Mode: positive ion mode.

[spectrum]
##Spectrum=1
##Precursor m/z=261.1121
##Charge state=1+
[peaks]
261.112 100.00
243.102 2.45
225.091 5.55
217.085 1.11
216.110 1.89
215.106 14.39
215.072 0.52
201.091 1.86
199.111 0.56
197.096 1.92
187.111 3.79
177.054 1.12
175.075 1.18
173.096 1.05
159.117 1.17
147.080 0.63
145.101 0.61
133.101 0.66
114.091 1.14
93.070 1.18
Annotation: Tentative: 8,9-epoxy-14-oxo-germacra-1,10E,4,5Z,7,11-trienolide (C15H16O4, [M+H]+), C1=C(C)CCC=C(C=O)C2OC2C2C(=C)C(=O)OC12, or a close isomer. RT 3.1 min.
Peak assignments: 93.070: C7H9+ loss of C8H8O4; 159.117: C12H15+ loss of C3H2O4; 173.096: C12H13O+ loss of C3H4O3; 187.111: C13H15O+ loss of C2H2O3; 197.096: C14H13O+ loss of CH2O2 + H2O; 199.111: C14H15O+ loss of CH2O3; 215.106: C14H15O2+ loss of CH2O2; 225.091: C15H13O2+ loss of 2 H2O; 243.102: C15H15O3+ loss of H2O; 261.112: precursor

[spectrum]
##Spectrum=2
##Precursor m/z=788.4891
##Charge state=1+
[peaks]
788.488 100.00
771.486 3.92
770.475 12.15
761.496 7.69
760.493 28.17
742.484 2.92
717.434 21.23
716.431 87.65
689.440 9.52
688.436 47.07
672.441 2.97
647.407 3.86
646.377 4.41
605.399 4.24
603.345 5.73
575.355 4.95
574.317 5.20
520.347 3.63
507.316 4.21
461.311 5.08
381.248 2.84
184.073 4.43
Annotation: Level 3: C38H67N7O9 | [M+Na]+ | Comptonellin D or isomer | C1(C(O)C(C)C)NC(=O)C(C)N(C)C(=O)C(C)N(C)C(=O)C(CC(C)C=C)NC(=O)C(CC(C)CO)N(C)C(=O)C(C)N(C)C(=O)C(C(C)CC)NC1=O. RT 4.4 min.
Peak assignments: 688.436: C33H59N7NaO7+ loss of C5H8O2; 716.431: C34H59N7NaO8+ loss of C4H8O; 742.484: C37H65N7NaO7+ loss of CH2O2; 760.493: C37H67N7NaO8+ loss of CO; 788.488: precursor

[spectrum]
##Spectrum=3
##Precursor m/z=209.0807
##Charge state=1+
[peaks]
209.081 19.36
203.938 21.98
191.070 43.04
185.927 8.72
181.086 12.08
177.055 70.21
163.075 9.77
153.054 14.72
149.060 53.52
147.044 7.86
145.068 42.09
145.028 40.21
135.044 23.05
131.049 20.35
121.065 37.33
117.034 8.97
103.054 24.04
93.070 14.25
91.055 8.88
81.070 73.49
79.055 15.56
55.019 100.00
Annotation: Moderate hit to Sinapaldehyde, c1(O)c(OC)cc(C=CC=O)cc1OC; C11H12O4 as [M+H]+. The formula is firmer than the structure. RT 2.4 min.
Peak assignments: 55.019: C3H3O+ loss of C8H10O3; 91.055: C7H7+ loss of C4H6O4; 93.070: C7H9+ loss of C4H4O4; 103.054: C8H7+ loss of C3H6O4; 117.034: C8H5O+ loss of C3H8O3; 121.065: C8H9O+ loss of C3H4O3; 131.049: C9H7O+ loss of C2H6O3; 145.028: C9H5O2+ loss of C2H8O2; 147.044: C9H7O2+ loss of C2H6O2; 149.060: C9H9O2+ loss of C2H4O2; 153.054: C8H9O3+ loss of C3H4O; 177.055: C10H9O3+ loss of CH4O; 191.070: C11H11O3+ loss of H2O; 209.081: precursor

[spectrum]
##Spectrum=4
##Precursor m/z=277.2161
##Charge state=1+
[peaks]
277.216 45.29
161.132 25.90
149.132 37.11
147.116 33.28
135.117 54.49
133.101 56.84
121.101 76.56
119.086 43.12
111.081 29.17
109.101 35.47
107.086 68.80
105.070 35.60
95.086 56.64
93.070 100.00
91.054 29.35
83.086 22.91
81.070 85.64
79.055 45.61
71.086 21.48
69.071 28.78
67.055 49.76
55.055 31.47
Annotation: [M+H]+ of FA 18:4, C18H28O2; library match, given at the level the spectrum supports. Double-bond position and branching are not determined. RT 3.9 min.
Peak assignments: 55.055: C4H7+; 67.055: C5H7+; 69.071: C5H9+; 71.086: C5H11+; 79.055: C6H7+ loss of C12H22O2; 81.070: C6H9+ loss of C12H20O2; 83.086: C6H11+ loss of C12H18O2; 91.054: C7H7+ loss of C11H22O2; 93.070: C7H9+ loss of C11H20O2; 95.086: C7H11+ loss of C11H18O2; 105.070: C8H9+ loss of C10H20O2; 107.086: C8H11+ loss of C10H18O2; 109.101: C8H13+ loss of C10H16O2; 111.081: C7H11O+ loss of C11H18O; 119.086: C9H11+ loss of C9H18O2; 121.101: C9H13+ loss of C9H16O2; 133.101: C10H13+ loss of C8H16O2; 135.117: C10H15+ loss of C8H14O2; 147.116: C11H15+ loss of C7H14O2; 149.132: C11H17+ loss of C7H12O2; 161.132: C12H17+ loss of C6H12O2; 277.216: precursor

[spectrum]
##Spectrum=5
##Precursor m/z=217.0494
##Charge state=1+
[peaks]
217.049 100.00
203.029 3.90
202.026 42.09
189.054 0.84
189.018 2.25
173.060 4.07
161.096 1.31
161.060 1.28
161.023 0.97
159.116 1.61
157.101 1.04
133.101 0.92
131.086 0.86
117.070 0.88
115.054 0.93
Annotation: [M+H]+ of Bergapten (C12H8O4); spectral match. COc1c2ccoc2cc2oc(=O)ccc12. RT 3.7 min.
Peak assignments: 115.054: C9H7+ loss of C3H2O4; 117.070: C9H9+ loss of C3O4; 161.060: C10H9O2+ loss of C2O2; 173.060: C11H9O2+ loss of CO2; 189.054: C11H9O3+ loss of CO; 202.026: C11H6O4+•; 217.049: precursor

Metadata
Sample origin: Euphorbiaceae
Instrument: Q-Exactive Plus
Preparation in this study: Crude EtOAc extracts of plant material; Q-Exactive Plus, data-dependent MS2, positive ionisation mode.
Material: plant crude extract
Method: Q-Exactive Plus, ddMS2, positive mode
Setting: New Caledonia
Extract: ethyl acetate
Project: New Caledonian Euphorbiaceae part1
Accession: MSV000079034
